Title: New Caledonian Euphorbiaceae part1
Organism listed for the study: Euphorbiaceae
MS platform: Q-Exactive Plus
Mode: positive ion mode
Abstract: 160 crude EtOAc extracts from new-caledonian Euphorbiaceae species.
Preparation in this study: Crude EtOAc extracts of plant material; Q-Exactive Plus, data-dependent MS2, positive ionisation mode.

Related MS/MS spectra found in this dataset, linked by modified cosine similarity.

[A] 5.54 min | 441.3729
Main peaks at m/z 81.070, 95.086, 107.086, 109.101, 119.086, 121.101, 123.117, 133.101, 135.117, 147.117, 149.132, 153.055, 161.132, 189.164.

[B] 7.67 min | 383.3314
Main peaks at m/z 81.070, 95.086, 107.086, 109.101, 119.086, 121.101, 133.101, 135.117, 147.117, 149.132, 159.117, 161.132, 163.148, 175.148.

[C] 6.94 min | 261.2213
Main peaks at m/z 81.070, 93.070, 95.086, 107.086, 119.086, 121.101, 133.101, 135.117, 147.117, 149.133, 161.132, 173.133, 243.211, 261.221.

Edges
A vs B: delta m/z 58.042, +C3H6O
B vs C: delta m/z 122.110, +C9H14

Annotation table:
B: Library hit: 24-oxocholesterol (LMST01010133); C27H44O2; [M+H-H2O]+; CC(C)C(=O)CCC(C)C1CCC2C3CC=C4CC(O)CCC4(C)C3CCC12C. Class: Lipids and lipid-like molecules > Steroids and steroid derivatives.
A: C30H48O2, [M+H]+: 22-Hydoxy-2-hopen-1-one or an isomer (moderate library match). CC(C)(O)C1CCC2(C)C1CCC1(C)C2CCC2C3(C)C(=O)C=CC(C)(C)C3CCC21C
C: C18H30O2, seen as [M+H-H2O]+: FA 18:3. Compound class: fatty acid.
